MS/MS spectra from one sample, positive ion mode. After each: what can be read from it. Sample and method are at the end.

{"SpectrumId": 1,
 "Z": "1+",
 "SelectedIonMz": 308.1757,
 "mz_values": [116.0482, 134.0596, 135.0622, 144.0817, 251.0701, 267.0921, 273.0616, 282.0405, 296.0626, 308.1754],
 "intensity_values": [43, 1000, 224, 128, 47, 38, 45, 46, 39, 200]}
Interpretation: Ion C19H22N3O+, likely [M+H]+ of C19H21N3O; structure open. Estimated probability 0.91. Observed at 312 s.
Assigned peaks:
- 134.0596: C8H8NO+
- 144.0817: C10H10N+
- 308.1754: precursor
Possible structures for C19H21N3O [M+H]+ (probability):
- Evodiamide, CNc1ccccc1C(=O)N(C)CCc1c[nH]c2ccccc12 38%
- none of these 62%

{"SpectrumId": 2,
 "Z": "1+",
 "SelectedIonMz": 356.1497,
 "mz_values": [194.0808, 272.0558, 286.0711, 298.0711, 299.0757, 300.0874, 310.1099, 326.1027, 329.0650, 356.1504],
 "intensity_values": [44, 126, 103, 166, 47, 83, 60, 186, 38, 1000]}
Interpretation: Ion C20H22NO5+, likely [M+H]+ of C20H21NO5; structure open. Likely class: Quinolines and derivatives. Estimated probability 0.96. Observed at 387 s.
Assigned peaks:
- 194.0808: C10H12NO3+
- 272.0558: C14H10NO5+ loss of C6H12
- 286.0711: C15H12NO5+ loss of C5H10
- 298.0711: C16H12NO5+ loss of C4H10
- 300.0874: C16H14NO5+ loss of C4H8
- 326.1027: C18H16NO5+ loss of C2H6
- 356.1504: precursor

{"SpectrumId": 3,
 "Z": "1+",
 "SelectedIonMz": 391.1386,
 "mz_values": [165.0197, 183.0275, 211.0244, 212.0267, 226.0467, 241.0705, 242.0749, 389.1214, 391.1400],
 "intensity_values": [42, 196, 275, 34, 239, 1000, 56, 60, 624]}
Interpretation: Ion C20H23O8+, likely [M+H]+ of C20H22O8; structure open. Estimated probability 0.97. Observed at 269 s.
Assigned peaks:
- 211.0244: C9H7O6+
- 226.0467: C10H10O6+•
- 241.0705: C11H13O6+
- 391.1400: precursor
Possible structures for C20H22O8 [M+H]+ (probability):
- COc1ccc(C=CC(=O)c2c(O)c(OC)c(OC)c(OC)c2OC)cc1O 13%
- COc1cc(C2CC(=O)c3c(OC)c(OC)c(OC)c(OC)c3O2)ccc1O (in silico) 4%
- COc1ccc(C2CC(=O)c3c(OC)c(OC)c(OC)c(OC)c3O2)cc1O (in silico) 3%
- none of these 80%

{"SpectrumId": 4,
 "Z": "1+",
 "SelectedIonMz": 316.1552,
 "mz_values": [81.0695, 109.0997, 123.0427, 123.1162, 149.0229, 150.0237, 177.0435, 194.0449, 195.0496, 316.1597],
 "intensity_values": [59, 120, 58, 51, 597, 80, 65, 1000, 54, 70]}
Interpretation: The ion is C18H22NO4+. Estimated probability 0.95. Observed at 300 s.
Assigned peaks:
- 81.0695: C6H9+
- 123.1162: C9H15+
- 149.0229: C8H5O3+
- 194.0449: C9H8NO4+

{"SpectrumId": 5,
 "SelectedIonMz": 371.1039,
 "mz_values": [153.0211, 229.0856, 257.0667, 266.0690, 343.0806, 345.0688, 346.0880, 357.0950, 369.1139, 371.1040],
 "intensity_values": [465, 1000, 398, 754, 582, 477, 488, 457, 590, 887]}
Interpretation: Unknown. Observed at 326 s.

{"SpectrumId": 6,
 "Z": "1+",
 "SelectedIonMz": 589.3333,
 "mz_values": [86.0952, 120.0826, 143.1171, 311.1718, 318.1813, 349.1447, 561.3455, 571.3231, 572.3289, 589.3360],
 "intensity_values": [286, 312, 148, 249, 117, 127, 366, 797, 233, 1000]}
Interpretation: Ion C29H45N6O7+, likely [M+H]+ of C29H44N6O7; structure open. Likely class: Carboxylic acids and derivatives. Estimated probability 0.95. Observed at 270 s.
Assigned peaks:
- 143.1171: C7H15N2O+
- 311.1718: C14H23N4O4+
- 318.1813: C17H24N3O3+
- 571.3231: C29H43N6O6+ loss of H2O
- 589.3360: precursor

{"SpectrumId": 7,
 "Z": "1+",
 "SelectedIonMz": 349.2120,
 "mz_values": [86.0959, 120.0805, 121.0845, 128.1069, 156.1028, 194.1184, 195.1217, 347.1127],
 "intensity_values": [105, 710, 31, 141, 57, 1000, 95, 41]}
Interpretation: Ion C19H29N2O4+, likely [M+H]+ of C19H28N2O4; structure open. Likely class: Carboxylic acids and derivatives. Estimated probability 1.00. Observed at 282 s.
Assigned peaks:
- 86.0959: C5H12N+
- 120.0805: C8H10N+
- 128.1069: C7H14NO+
- 156.1028: C8H14NO2+
- 194.1184: C11H16NO2+
Possible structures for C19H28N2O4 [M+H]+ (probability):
- CCOC(=O)C(Cc1ccccc1)NC(=O)C(CC(C)C)NC(C)=O (in silico) 21%
- CCOC(=O)C(Cc1ccccc1)NC(=O)C(NC(C)=O)C(C)CC 8%
- none of these 71%

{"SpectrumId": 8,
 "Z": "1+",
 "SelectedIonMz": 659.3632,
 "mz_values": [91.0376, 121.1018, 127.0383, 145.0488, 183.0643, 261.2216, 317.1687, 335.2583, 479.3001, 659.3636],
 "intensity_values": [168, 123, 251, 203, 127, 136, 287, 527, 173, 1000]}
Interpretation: The ion is C33H55O13+. Estimated probability 0.95. Observed at 372 s.
Assigned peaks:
- 121.1018: C9H13+
- 127.0383: C6H7O3+
- 145.0488: C6H9O4+
- 183.0643: C9H11O4+
- 261.2216: C18H29O+
- 335.2583: C21H35O3+
- 479.3001: C27H43O7+
- 659.3636: precursor

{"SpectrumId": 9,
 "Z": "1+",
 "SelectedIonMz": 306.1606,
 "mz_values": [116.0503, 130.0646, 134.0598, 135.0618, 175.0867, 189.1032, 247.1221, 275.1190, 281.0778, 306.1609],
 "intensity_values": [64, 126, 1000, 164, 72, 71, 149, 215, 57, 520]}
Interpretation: Ion C19H20N3O+, likely [M+H]+ of C19H19N3O; structure open. Estimated probability 0.97. Observed at 286 s.
Assigned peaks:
- 116.0503: C8H6N+
- 130.0646: C9H8N+
- 134.0598: C8H8NO+
- 175.0867: C10H11N2O+
- 247.1221: C17H15N2+ loss of C2H5NO
- 306.1609: precursor

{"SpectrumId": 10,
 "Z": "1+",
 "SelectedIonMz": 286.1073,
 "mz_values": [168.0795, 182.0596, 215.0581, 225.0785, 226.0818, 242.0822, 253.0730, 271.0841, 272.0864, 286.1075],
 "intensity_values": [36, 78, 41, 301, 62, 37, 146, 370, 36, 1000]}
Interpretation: Ion C16H16NO4+, likely [M+H]+ of C16H15NO4; structure open. Estimated probability 0.97. Observed at 294 s.
Assigned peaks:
- 182.0596: C12H8NO+
- 215.0581: C12H9NO3+•
- 225.0785: C14H11NO2+•
- 253.0730: C15H11NO3+•
- 271.0841: C15H13NO4+•
- 286.1075: precursor
Possible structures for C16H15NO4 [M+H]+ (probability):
- Arborinine, COc1cc2c(c(O)c1OC)c(=O)c1ccccc1n2C 12%
- 2-hydroxy-1,3-dimethoxy-10-methylacridin-9-one, COc1cc2c(c(OC)c1O)c(=O)c1ccccc1n2C 3%
- none of these 85%

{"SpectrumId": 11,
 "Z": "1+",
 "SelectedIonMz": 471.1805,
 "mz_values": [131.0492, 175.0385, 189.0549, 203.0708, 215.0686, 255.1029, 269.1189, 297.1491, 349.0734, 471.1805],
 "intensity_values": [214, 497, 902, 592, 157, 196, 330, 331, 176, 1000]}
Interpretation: Ion C29H27O6+, likely [M+H]+ of C29H26O6; structure open. Likely class: Coumarins and derivatives. Estimated probability 0.93. Observed at 401 s.
Assigned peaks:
- 131.0492: C9H7O+
- 175.0385: C10H7O3+
- 189.0549: C11H9O3+
- 203.0708: C12H11O3+
- 297.1491: C19H21O3+
- 471.1805: precursor

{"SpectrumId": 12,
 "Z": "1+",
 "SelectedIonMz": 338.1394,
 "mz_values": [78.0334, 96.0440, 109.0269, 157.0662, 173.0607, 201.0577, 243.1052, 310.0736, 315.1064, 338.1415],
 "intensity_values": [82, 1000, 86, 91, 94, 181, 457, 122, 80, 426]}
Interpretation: The ion is C20H20NO4+. Likely class: Benzene and substituted derivatives. Estimated probability 0.97. Observed at 383 s.
Assigned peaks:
- 78.0334: C5H4N+
- 96.0440: C5H6NO+
- 243.1052: C18H13N+•
- 338.1415: precursor

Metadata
Sample origin: Citrus sinensis
MS platform: maXis 4G
Preparation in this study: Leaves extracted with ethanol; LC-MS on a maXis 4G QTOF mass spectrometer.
Sample: material: leaf; method: maXis 4G LC-MS; extract: ethanol
Data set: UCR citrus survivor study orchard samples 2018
